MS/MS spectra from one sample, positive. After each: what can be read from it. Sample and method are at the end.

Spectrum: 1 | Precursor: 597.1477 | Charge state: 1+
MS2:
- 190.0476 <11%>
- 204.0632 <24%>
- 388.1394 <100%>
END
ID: No confident match or formula. Retention 663 s.

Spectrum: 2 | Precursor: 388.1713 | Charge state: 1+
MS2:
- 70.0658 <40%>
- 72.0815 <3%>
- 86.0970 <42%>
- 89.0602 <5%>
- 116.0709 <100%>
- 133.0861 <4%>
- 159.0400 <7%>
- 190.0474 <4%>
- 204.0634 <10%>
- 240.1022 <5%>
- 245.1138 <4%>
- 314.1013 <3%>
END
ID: Ion C16H26N3O8+, likely [M+H]+ of C16H25N3O8; structure open. Class: Carboxylic acids and derivatives. Retention 664 s.
Peak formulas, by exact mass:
  245.1138 C10H17N2O5+
  240.1022 C15H14NO2+
  159.0400 C5H7N2O4+
  116.0709 C5H10NO2+
  89.0602 C4H9O2+
  86.0970 C5H12N+
  70.0658 C4H8N+

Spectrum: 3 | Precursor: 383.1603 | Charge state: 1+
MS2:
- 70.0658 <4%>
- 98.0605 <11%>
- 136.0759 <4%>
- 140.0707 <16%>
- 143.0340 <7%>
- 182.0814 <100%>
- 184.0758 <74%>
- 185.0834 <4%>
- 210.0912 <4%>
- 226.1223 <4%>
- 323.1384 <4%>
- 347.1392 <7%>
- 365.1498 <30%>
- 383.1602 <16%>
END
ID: Level 4: C21H23N2O5+. Retention 670 s.
Peak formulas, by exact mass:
  383.1602 C21H23N2O5+ (precursor)
  365.1498 C21H21N2O4+ (H2O lost)
  347.1392 C21H19N2O3+ (2 H2O lost)
  184.0758 C12H10NO+
  182.0814 C9H12NO3+
  143.0340 C6H7O4+
  140.0707 C7H10NO2+
  136.0759 C8H10NO+
  98.0605 C5H8NO+
  70.0658 C4H8N+

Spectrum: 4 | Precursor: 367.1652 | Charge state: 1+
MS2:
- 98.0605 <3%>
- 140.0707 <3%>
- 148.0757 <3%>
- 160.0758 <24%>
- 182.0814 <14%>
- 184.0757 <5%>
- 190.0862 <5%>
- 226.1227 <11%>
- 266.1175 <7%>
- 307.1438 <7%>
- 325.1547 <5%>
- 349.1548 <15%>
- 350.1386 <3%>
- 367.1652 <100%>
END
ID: Composition C21H23N2O4+; not identified further. Retention 672 s.
Peak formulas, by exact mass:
  367.1652 C21H23N2O4+ (precursor)
  350.1386 C21H20NO4+ (NH3 lost)
  349.1548 C21H21N2O3+ (H2O lost)
  325.1547 C19H21N2O3+ (C2H2O lost)
  307.1438 C19H19N2O2+ (C2H4O2 lost)
  266.1175 C17H16NO2+
  226.1227 C15H16NO+
  190.0862 C11H12NO2+
  184.0757 C12H10NO+
  182.0814 C9H12NO3+
  160.0758 C10H10NO+
  148.0757 C9H10NO+
  140.0707 C7H10NO2+
  98.0605 C5H8NO+

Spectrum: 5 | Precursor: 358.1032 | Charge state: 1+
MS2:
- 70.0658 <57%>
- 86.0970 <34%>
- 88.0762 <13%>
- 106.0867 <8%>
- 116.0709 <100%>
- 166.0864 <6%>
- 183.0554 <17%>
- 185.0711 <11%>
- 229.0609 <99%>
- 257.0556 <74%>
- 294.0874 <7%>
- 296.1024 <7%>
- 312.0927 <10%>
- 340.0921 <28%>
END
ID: Ion C17H16N3O6+, likely [M+H]+ of C17H15N3O6; structure open. Class: Harmala alkaloids. Retention 672 s.
Peak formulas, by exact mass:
  294.0874 C16H12N3O3+ (CH2O2 + H2O lost)
  257.0556 C13H9N2O4+
  229.0609 C12H9N2O3+
  185.0711 C11H9N2O+
  183.0554 C11H7N2O+
  166.0864 C9H12NO2+
  116.0709 C5H10NO2+
  70.0658 C4H8N+

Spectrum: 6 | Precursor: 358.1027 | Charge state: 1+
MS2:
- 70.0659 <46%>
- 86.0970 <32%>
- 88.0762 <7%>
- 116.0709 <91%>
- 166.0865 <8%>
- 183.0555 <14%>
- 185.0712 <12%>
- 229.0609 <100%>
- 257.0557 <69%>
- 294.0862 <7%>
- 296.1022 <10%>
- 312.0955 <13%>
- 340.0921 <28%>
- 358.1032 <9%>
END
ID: Ion C17H16N3O6+, likely [M+H]+ of C17H15N3O6; structure open. Class: Harmala alkaloids. Retention 676 s.
Peak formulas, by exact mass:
  358.1032 C17H16N3O6+ (precursor)
  257.0557 C13H9N2O4+
  229.0609 C12H9N2O3+
  185.0712 C11H9N2O+
  183.0555 C11H7N2O+
  166.0865 C9H12NO2+
  116.0709 C5H10NO2+
  70.0659 C4H8N+

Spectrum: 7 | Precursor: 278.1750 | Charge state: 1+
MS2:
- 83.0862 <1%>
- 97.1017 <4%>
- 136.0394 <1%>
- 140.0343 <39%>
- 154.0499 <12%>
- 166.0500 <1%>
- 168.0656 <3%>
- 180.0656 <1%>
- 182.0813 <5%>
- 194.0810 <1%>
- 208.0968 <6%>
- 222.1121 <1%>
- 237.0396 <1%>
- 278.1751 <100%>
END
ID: Putatively 2-hydroxy-6,6a,8,10-tetramethyl-6,7,8,9,10,10a-hexahydroisochromeno[4,3-c]pyridin-1-one (C16H23NO3, [M+H]+): CC1CC(C)C2c3c(ccn(O)c3=O)OC(C)C2(C)C1. Compound class: Organoheterocyclic compounds > Benzopyrans. Retention 682 s.
Peak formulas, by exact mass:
  278.1751 C16H24NO3+ (precursor)
  208.0968 C11H14NO3+ (C5H10 lost)
  194.0810 C10H12NO3+ (C6H12 lost)
  182.0813 C9H12NO3+ (C7H12 lost)
  180.0656 C9H10NO3+ (C7H14 lost)
  168.0656 C8H10NO3+
  166.0500 C8H8NO3+
  154.0499 C7H8NO3+
  140.0343 C6H6NO3+
  136.0394 C7H6NO2+

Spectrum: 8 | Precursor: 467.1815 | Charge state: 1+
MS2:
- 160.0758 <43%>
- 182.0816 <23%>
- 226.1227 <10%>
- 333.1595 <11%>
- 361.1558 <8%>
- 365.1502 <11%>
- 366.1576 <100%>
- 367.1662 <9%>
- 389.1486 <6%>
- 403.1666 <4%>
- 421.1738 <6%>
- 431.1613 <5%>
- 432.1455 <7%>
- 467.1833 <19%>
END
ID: Best formula C25H26N2O7 as [M+H]+; not identified further. Retention 686 s.
Peak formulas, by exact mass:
  467.1833 C25H27N2O7+ (precursor)
  432.1455 C25H22NO6+ (H2O + NH3 lost)
  431.1613 C25H23N2O5+ (2 H2O lost)
  403.1666 C24H23N2O4+ (CH2O2 + H2O lost)
  367.1662 C21H23N2O4+
  366.1576 C21H22N2O4+•
  365.1502 C21H21N2O4+
  361.1558 C22H21N2O3+
  333.1595 C21H21N2O2+
  226.1227 C15H16NO+
  182.0816 C9H12NO3+
  160.0758 C10H10NO+

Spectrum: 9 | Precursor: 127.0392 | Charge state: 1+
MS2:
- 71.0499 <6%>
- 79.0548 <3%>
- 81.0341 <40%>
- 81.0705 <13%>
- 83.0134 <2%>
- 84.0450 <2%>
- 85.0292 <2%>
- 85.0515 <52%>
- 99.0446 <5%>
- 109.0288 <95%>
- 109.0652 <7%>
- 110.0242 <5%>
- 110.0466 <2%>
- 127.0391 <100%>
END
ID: Composition C6H7O3+; not identified further. Class: Phenols. Retention 687 s.
Peak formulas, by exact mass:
  127.0391 C6H7O3+ (precursor)
  109.0288 C6H5O2+ (H2O lost)
  99.0446 C5H7O2+ (CO lost)
  81.0341 C5H5O+ (CH2O2 lost)
  71.0499 C4H7O+ (C2O2 lost)

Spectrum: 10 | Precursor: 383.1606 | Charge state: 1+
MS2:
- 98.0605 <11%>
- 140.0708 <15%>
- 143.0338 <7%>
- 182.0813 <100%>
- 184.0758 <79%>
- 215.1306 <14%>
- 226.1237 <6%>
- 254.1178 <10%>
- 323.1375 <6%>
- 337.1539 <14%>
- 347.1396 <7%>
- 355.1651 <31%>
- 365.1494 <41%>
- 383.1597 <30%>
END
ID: Ion C21H23N2O5+; neutral C21H22N2O5, RDBE 12; structure open. Retention 696 s.
Peak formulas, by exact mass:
  383.1597 C21H23N2O5+ (precursor)
  365.1494 C21H21N2O4+ (H2O lost)
  355.1651 C20H23N2O4+ (CO lost)
  347.1396 C21H19N2O3+ (2 H2O lost)
  254.1178 C16H16NO2+
  226.1237 C15H16NO+
  215.1306 C14H17NO+•
  184.0758 C12H10NO+
  182.0813 C9H12NO3+
  143.0338 C6H7O4+
  140.0708 C7H10NO2+
  98.0605 C5H8NO+

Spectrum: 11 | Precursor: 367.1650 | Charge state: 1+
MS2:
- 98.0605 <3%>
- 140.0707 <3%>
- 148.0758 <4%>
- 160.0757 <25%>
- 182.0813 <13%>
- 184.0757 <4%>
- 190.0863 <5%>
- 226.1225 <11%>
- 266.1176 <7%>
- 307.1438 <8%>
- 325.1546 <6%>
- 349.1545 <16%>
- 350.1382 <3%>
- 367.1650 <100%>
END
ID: Composition C21H23N2O4+; not identified further. Retention 696 s.
Peak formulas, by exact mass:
  367.1650 C21H23N2O4+ (precursor)
  349.1545 C21H21N2O3+ (H2O lost)
  325.1546 C19H21N2O3+ (C2H2O lost)
  307.1438 C19H19N2O2+ (C2H4O2 lost)
  266.1176 C17H16NO2+
  226.1225 C15H16NO+
  190.0863 C11H12NO2+
  184.0757 C12H10NO+
  182.0813 C9H12NO3+
  160.0757 C10H10NO+
  148.0758 C9H10NO+
  140.0707 C7H10NO2+
  98.0605 C5H8NO+

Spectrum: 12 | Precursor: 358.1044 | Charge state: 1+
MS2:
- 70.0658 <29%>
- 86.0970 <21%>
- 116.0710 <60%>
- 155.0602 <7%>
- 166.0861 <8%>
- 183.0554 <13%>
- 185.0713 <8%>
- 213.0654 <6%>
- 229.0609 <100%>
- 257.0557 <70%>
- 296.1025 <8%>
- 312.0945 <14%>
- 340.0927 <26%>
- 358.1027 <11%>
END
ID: Ion C17H16N3O6+, likely [M+H]+ of C17H15N3O6; structure open. Class: Harmala alkaloids. Retention 700 s.
Peak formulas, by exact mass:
  358.1027 C17H16N3O6+ (precursor)
  340.0927 C17H14N3O5+ (H2O lost)
  257.0557 C13H9N2O4+
  229.0609 C12H9N2O3+
  185.0713 C11H9N2O+
  183.0554 C11H7N2O+
  166.0861 C9H12NO2+
  155.0602 C10H7N2+
  116.0710 C5H10NO2+
  70.0658 C4H8N+

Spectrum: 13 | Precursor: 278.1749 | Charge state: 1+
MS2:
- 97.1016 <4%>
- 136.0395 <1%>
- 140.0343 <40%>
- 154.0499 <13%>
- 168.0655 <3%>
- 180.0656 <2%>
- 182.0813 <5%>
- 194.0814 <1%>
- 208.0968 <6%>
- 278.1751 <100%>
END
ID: [M+H]+, C16H23NO3, CC1CC(C)C2c3c(ccn(O)c3=O)OC(C)C2(C)C1, 2-hydroxy-6,6a,8,10-tetramethyl-6,7,8,9,10,10a-hexahydroisochromeno[4,3-c]pyridin-1-one [level 2]. Compound class: Organoheterocyclic compounds > Benzopyrans. Retention 706 s.
Peak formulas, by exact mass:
  278.1751 C16H24NO3+ (precursor)
  208.0968 C11H14NO3+ (C5H10 lost)
  194.0814 C10H12NO3+ (C6H12 lost)
  182.0813 C9H12NO3+ (C7H12 lost)
  180.0656 C9H10NO3+ (C7H14 lost)
  168.0655 C8H10NO3+
  154.0499 C7H8NO3+
  140.0343 C6H6NO3+
  136.0395 C7H6NO2+

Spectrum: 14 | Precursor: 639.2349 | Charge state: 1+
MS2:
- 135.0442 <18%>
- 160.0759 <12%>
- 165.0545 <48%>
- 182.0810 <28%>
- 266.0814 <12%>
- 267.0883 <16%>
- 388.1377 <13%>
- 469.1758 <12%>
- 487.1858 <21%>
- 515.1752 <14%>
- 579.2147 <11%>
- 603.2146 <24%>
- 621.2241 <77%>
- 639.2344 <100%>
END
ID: Formula C31H37F3N2O7S ([M+H]+), rings plus double bonds: 13. No structure assigned. Retention 706 s.
Peak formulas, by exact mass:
  639.2344 C31H38F3N2O7S+ (precursor)
  621.2241 C31H36F3N2O6S+ (H2O lost)
  603.2146 C31H34F3N2O5S+ (2 H2O lost)
  579.2147 C29H34F3N2O5S+ (C2H4O2 lost)
  267.0883 C10H16FO7+
  160.0759 C10H10NO+
  135.0442 C8H7O2+

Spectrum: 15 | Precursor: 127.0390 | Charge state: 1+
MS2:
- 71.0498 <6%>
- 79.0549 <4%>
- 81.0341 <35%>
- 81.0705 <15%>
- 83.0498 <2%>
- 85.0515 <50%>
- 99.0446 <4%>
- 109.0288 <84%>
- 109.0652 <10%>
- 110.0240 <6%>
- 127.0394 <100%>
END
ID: Composition C6H7O3+; not identified further. Class: Phenols. Retention 711 s.
Peak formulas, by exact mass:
  127.0394 C6H7O3+ (precursor)
  109.0288 C6H5O2+ (H2O lost)
  99.0446 C5H7O2+ (CO lost)
  81.0341 C5H5O+ (CH2O2 lost)
  71.0498 C4H7O+ (C2O2 lost)

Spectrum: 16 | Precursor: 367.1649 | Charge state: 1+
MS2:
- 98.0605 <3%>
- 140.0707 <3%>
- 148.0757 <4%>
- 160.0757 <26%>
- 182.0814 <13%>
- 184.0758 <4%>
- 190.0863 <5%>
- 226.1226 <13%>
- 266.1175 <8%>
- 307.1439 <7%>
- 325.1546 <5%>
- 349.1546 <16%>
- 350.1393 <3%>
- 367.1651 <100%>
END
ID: Ion C21H23N2O4+, likely [M+H]+ of C21H22N2O4; structure open. Retention 721 s.
Chance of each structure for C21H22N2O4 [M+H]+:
  Speradine a, CC(=O)C1=C(O)C2C3C4C(=O)N(C)c5cccc(c54)CC3C(C)(C)N2C1=O, p=23%
  something else, p=77%
Peak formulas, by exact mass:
  367.1651 C21H23N2O4+ (precursor)
  350.1393 C21H20NO4+ (NH3 lost)
  349.1546 C21H21N2O3+ (H2O lost)
  325.1546 C19H21N2O3+ (C2H2O lost)
  307.1439 C19H19N2O2+ (C2H4O2 lost)
  266.1175 C17H16NO2+
  226.1226 C15H16NO+
  190.0863 C11H12NO2+
  184.0758 C12H10NO+
  182.0814 C9H12NO3+
  160.0757 C10H10NO+
  148.0757 C9H10NO+
  140.0707 C7H10NO2+
  98.0605 C5H8NO+

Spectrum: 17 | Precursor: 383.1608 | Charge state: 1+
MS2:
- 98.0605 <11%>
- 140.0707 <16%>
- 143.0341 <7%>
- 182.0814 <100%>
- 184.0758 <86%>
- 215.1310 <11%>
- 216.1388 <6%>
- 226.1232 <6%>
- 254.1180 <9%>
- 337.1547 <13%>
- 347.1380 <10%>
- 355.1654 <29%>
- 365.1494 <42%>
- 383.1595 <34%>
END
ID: Formula C21H22N2O5 ([M+H]+), rings plus double bonds: 12. No structure assigned. Retention 722 s.
Peak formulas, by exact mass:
  383.1595 C21H23N2O5+ (precursor)
  365.1494 C21H21N2O4+ (H2O lost)
  355.1654 C20H23N2O4+ (CO lost)
  337.1547 C20H21N2O3+ (CH2O2 lost)
  254.1180 C16H16NO2+
  226.1232 C15H16NO+
  216.1388 C14H18NO+
  215.1310 C14H17NO+•
  184.0758 C12H10NO+
  182.0814 C9H12NO3+
  143.0341 C6H7O4+
  140.0707 C7H10NO2+
  98.0605 C5H8NO+

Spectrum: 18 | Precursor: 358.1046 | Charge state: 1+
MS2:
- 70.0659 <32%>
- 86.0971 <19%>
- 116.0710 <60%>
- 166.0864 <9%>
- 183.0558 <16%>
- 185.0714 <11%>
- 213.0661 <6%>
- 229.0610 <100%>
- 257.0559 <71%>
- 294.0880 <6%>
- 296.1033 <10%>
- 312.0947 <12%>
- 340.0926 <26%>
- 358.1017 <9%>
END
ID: Ion C17H16N3O6+, likely [M+H]+ of C17H15N3O6; structure open. Class: Harmala alkaloids. Retention 724 s.
Peak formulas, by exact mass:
  358.1017 C17H16N3O6+ (precursor)
  340.0926 C17H14N3O5+ (H2O lost)
  296.1033 C16H14N3O3+ (CH2O3 lost)
  294.0880 C16H12N3O3+ (CH2O2 + H2O lost)
  257.0559 C13H9N2O4+
  229.0610 C12H9N2O3+
  213.0661 C12H9N2O2+
  185.0714 C11H9N2O+
  183.0558 C11H7N2O+
  166.0864 C9H12NO2+
  116.0710 C5H10NO2+
  70.0659 C4H8N+

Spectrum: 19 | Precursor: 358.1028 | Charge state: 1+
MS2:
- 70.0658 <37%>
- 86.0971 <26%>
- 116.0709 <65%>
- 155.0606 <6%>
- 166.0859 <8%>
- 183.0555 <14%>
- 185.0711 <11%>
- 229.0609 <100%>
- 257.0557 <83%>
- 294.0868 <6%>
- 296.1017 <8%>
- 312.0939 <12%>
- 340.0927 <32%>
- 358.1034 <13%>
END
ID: Ion C17H16N3O6+, likely [M+H]+ of C17H15N3O6; structure open. Class: Harmala alkaloids. Retention 725 s.
Peak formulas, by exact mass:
  358.1034 C17H16N3O6+ (precursor)
  340.0927 C17H14N3O5+ (H2O lost)
  257.0557 C13H9N2O4+
  229.0609 C12H9N2O3+
  185.0711 C11H9N2O+
  183.0555 C11H7N2O+
  166.0859 C9H12NO2+
  155.0606 C10H7N2+
  116.0709 C5H10NO2+
  70.0658 C4H8N+

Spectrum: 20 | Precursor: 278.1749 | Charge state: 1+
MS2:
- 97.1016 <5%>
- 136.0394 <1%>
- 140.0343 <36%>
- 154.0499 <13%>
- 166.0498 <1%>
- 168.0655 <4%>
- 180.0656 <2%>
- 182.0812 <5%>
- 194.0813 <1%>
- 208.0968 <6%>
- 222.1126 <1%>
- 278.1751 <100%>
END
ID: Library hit: 2-hydroxy-6,6a,8,10-tetramethyl-6,7,8,9,10,10a-hexahydroisochromeno[4,3-c]pyridin-1-one; C16H23NO3; [M+H]+; CC1CC(C)C2c3c(ccn(O)c3=O)OC(C)C2(C)C1. Compound class: Organoheterocyclic compounds > Benzopyrans. Retention 730 s.
Peak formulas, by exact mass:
  278.1751 C16H24NO3+ (precursor)
  222.1126 C12H16NO3+ (C4H8 lost)
  208.0968 C11H14NO3+ (C5H10 lost)
  194.0813 C10H12NO3+ (C6H12 lost)
  182.0812 C9H12NO3+ (C7H12 lost)
  180.0656 C9H10NO3+ (C7H14 lost)
  168.0655 C8H10NO3+
  166.0498 C8H8NO3+
  154.0499 C7H8NO3+
  140.0343 C6H6NO3+
  136.0394 C7H6NO2+

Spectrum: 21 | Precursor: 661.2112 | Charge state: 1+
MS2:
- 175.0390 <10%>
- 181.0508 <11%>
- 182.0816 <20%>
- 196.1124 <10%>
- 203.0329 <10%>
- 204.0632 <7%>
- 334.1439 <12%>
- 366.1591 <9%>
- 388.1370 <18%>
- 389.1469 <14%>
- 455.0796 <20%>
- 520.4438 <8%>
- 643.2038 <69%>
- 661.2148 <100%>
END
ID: Formula only (level 4): C32H27F3N8O5, [M+H]+. Retention 739 s.
Peak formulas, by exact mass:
  661.2148 C32H28F3N8O5+ (precursor)
  643.2038 C32H26F3N8O4+ (H2O lost)
  182.0816 C9H12NO3+
  175.0390 C10H7O3+

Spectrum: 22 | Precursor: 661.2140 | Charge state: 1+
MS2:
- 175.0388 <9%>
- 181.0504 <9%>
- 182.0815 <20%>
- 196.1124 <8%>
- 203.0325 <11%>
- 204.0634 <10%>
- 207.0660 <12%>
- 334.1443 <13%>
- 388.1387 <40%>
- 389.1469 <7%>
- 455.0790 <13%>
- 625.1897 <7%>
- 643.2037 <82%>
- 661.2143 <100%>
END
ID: C30H37ClF3N2O9+ fits the precursor and fragments; [M+H]+ of C30H36ClF3N2O9. Structure not assigned. Retention 746 s.
Peak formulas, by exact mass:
  661.2143 C30H37ClF3N2O9+ (precursor)
  643.2037 C30H35ClF3N2O8+ (H2O lost)
  196.1124 C14H14N+
  182.0815 C9H12NO3+
  175.0388 C10H7O3+

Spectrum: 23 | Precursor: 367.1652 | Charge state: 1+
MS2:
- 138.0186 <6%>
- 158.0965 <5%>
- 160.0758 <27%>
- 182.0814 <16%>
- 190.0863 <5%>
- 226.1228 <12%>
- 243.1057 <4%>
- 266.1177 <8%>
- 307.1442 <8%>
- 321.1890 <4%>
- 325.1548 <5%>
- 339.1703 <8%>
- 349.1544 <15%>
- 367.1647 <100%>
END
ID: Composition C21H23N2O4+; not identified further. Retention 746 s.
Peak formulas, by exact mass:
  367.1647 C21H23N2O4+ (precursor)
  349.1544 C21H21N2O3+ (H2O lost)
  339.1703 C20H23N2O3+ (CO lost)
  325.1548 C19H21N2O3+ (C2H2O lost)
  307.1442 C19H19N2O2+ (C2H4O2 lost)
  266.1177 C17H16NO2+
  243.1057 C18H13N+•
  226.1228 C15H16NO+
  190.0863 C11H12NO2+
  182.0814 C9H12NO3+
  160.0758 C10H10NO+
  158.0965 C11H12N+
  138.0186 C6H4NO3+

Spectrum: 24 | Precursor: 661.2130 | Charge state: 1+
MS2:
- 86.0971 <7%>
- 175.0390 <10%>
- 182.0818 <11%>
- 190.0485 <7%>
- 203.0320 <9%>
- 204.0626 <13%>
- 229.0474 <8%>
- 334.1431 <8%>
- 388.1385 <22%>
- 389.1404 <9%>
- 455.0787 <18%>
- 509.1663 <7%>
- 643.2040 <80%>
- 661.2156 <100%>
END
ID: Formula C30H36ClF3N2O9 ([M+H]+), rings plus double bonds: 12. No structure assigned. Retention 754 s.
Peak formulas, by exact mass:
  661.2156 C30H37ClF3N2O9+ (precursor)
  643.2040 C30H35ClF3N2O8+ (H2O lost)
  204.0626 C12H8F2N+
  190.0485 C8H7F3NO+
  182.0818 C9H12NO3+
  175.0390 C10H7O3+
  86.0971 C5H12N+

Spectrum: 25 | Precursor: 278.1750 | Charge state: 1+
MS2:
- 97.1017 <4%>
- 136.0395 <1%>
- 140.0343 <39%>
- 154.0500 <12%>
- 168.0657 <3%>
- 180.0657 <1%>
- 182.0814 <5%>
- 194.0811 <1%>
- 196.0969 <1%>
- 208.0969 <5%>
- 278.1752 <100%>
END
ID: Level 2: 2-hydroxy-6,6a,8,10-tetramethyl-6,7,8,9,10,10a-hexahydroisochromeno[4,3-c]pyridin-1-one | C16H23NO3 | [M+H]+ | CC1CC(C)C2c3c(ccn(O)c3=O)OC(C)C2(C)C1. Class: Benzopyrans. Retention 755 s.
Peak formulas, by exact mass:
  278.1752 C16H24NO3+ (precursor)
  208.0969 C11H14NO3+ (C5H10 lost)
  194.0811 C10H12NO3+ (C6H12 lost)
  182.0814 C9H12NO3+ (C7H12 lost)
  180.0657 C9H10NO3+ (C7H14 lost)
  168.0657 C8H10NO3+
  154.0500 C7H8NO3+
  140.0343 C6H6NO3+
  136.0395 C7H6NO2+

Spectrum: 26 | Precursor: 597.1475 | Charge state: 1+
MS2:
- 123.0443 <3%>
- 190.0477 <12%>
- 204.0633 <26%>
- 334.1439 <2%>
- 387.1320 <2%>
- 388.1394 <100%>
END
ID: Unknown. Retention 760 s.

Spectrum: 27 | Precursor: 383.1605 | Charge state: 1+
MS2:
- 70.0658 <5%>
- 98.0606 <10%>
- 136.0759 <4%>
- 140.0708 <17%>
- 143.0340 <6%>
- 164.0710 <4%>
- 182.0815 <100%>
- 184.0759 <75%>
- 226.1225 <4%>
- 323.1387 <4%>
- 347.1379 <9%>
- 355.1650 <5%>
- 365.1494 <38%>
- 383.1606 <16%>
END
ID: C21H23N2O5+ fits the precursor and fragments; [M+H]+ of C21H22N2O5. Structure not assigned. Retention 764 s.
Peak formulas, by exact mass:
  383.1606 C21H23N2O5+ (precursor)
  365.1494 C21H21N2O4+ (H2O lost)
  355.1650 C20H23N2O4+ (CO lost)
  323.1387 C19H19N2O3+ (C2H4O2 lost)
  184.0759 C12H10NO+
  182.0815 C9H12NO3+
  143.0340 C6H7O4+
  140.0708 C7H10NO2+
  98.0606 C5H8NO+
  70.0658 C4H8N+

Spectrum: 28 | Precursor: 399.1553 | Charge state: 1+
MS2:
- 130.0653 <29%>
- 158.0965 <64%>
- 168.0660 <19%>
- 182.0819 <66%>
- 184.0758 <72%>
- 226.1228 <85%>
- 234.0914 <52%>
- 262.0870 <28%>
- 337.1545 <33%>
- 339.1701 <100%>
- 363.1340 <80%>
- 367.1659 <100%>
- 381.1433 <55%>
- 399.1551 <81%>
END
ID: Formula only (level 4): C21H22N2O6, [M+H]+. Retention 768 s.
Peak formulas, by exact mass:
  399.1551 C21H23N2O6+ (precursor)
  363.1340 C21H19N2O4+ (2 H2O lost)
  337.1545 C20H21N2O3+ (CH2O3 lost)
  262.0870 C17H12NO2+
  234.0914 C16H12NO+
  226.1228 C15H16NO+
  184.0758 C12H10NO+
  182.0819 C9H12NO3+
  168.0660 C8H10NO3+
  158.0965 C11H12N+
  130.0653 C9H8N+

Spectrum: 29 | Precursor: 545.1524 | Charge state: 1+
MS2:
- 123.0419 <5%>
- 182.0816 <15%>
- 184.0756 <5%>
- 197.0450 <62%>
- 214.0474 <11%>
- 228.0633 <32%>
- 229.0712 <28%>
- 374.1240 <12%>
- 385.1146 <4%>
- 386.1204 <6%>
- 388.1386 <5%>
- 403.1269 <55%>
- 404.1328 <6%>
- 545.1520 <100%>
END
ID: No annotation. Retention 771 s.

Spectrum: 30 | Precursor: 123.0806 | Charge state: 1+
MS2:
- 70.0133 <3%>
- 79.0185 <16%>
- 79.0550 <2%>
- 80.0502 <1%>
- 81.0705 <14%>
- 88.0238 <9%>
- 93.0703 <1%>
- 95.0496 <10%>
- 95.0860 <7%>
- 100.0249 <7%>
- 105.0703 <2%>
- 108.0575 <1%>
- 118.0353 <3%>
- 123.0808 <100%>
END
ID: Ion C8H11O+, likely [M+H]+ of C8H10O; structure open. Retention 772 s.
Chance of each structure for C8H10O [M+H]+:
  4-Ethylphenol, CCc1ccc(O)cc1, p=7%
  1-Phenylethanol, CC(O)c1ccccc1, p=5%
  2-Methylbenzyl alcohol, Cc1ccccc1CO, p=4%
  2,6-Xylenol, Cc1cccc(C)c1O, p=3%
  something else, p=81%
Peak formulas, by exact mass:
  123.0808 C8H11O+ (precursor)
  105.0703 C8H9+ (H2O lost)
  95.0860 C7H11+ (CO lost)
  95.0496 C6H7O+ (C2H4 lost)
  93.0703 C7H9+ (CH2O lost)
  81.0705 C6H9+ (C2H2O lost)
  79.0550 C6H7+ (C2H4O lost)
  79.0185 C5H3O+ (C3H8 lost)

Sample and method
Instrument: Q Exactive
Run details: run type: blank
Project: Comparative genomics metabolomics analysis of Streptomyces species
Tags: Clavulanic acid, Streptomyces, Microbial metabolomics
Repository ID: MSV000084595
